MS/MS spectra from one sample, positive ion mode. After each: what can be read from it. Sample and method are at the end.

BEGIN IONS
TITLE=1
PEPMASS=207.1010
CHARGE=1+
84.9597 767
91.0542 253 C7H7+
105.0697 285 C8H9+
119.0854 395 C9H11+
143.9969 310
147.0802 541 C10H11O+
161.0593 807 C10H9O2+
161.0963 653 C11H13O+
189.0908 607 C12H13O2+
207.1008 999 C12H15O3+ precursor
END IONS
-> Ion formula C12H15O3+; adduct and structure open. Estimated probability 1.00. It comes off at 138 s.

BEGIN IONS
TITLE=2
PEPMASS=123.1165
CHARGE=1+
55.0183 79
57.0703 79 C4H9+
67.0545 431 C5H7+
79.0544 161 C6H7+
81.0337 59
81.0700 999 C6H9+
93.0699 70 C7H9+
95.0491 441
95.0855 485 C7H11+
123.1167 621 C9H15+ precursor
END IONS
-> Ion formula C9H15+; adduct and structure open. Estimated probability 1.00. It comes off at 139 s.

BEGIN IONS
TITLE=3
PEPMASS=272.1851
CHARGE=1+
84.9600 150
95.0495 82 C6H7O+
149.0237 157
203.1434 81
210.9214 86
227.1495 75
236.1648 125 C14H22NO2+
248.9001 96
254.1749 662 C14H24NO3+
272.1851 999 C14H26NO4+ precursor
END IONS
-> Ion formula C14H26NO4+; adduct and structure open. Estimated probability 0.93. It comes off at 141 s.

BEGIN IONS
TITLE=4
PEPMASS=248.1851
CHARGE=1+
68.0499 327 C4H6N+
139.1117 519 C9H15O+
152.1437 160 C10H18N+
154.1232 201 C9H16NO+
180.1382 755 C11H18NO+
192.9114 139
198.1489 601 C11H20NO2+
212.1650 307 C12H22NO2+
216.1592 382 C11H22NO3+
230.1751 999 C12H24NO3+
END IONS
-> Likely formula C12H25NO4 ([M+H]+, ion C12H26NO4+). Estimated probability 0.98. It comes off at 142 s.

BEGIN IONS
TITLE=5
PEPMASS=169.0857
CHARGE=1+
81.0700 222 C6H9+
95.0855 610 C7H11+
105.0698 225 C8H9+
109.0283 213 C6H5O2+
123.0803 999 C8H11O+
125.0597 396 C7H9O2+
128.9507 352
146.9612 306
151.0753 281 C9H11O2+
169.0861 617 C9H13O3+ precursor
END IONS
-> Ion formula C9H13O3+; adduct and structure open. Estimated probability 0.99. It comes off at 143 s.

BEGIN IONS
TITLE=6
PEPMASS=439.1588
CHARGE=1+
95.0491 141 C6H7O+
123.0439 442 C7H7O2+
140.0459 82
151.0391 176 C8H7O3+
155.0702 520 C8H11O3+
167.0701 177 C9H11O3+
183.0650 999 C9H11O4+
195.0653 33
225.0753 92 C11H13O5+
END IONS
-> Ion formula C21H27O10+; adduct and structure open. Estimated probability 1.00. It comes off at 153 s.

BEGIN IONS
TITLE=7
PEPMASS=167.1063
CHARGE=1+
57.0339 198 C3H5O+
79.0543 234 C6H7+
84.9597 325
93.0698 282 C7H9+
95.0491 93 C6H7O+
105.0698 189 C8H9+
107.0854 999 C8H11+
121.1011 368 C9H13+
149.0960 671 C10H13O+
167.1066 299 C10H15O2+ precursor
END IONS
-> Ion formula C10H15O2+; adduct and structure open. Estimated probability 1.00. It comes off at 153 s.

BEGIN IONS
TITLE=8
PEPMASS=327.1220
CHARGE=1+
137.0596 999 C8H9O2+
175.0761 333 C11H11O2+
203.0707 250 C12H11O3+
249.0919 302 C17H13O2+
267.1021 398 C17H15O3+
277.0855 716 C18H13O3+
295.0956 201 C18H15O4+
299.1278 127 C18H19O4+
309.1070 156
309.1309 676
END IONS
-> Ion formula C19H19O5+; adduct and structure open. Estimated probability 1.00. It comes off at 154 s.
Possible structures for C19H18O5 [M+H]+ (probability): 23% COc1cc(C2Cc3cc(C=CC=O)cc(OC)c3O2)ccc1O; 4% COc1cc(C=Cc2cc(O)c(OC)cc2C=CC=O)ccc1O (in silico); 3% COc1cc(-c2cc(C)c(-c3ccc(O)c(OC)c3)o2)ccc1O; 70% none of these

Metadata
Mass spectrometer: Q Exactive
Preparation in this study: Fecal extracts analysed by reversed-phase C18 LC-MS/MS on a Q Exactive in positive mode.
Run type: medium control
Title: ONR Primary - Rat - fecal
Keywords: ONR, Stool, metabolomics, sleep, GNPS
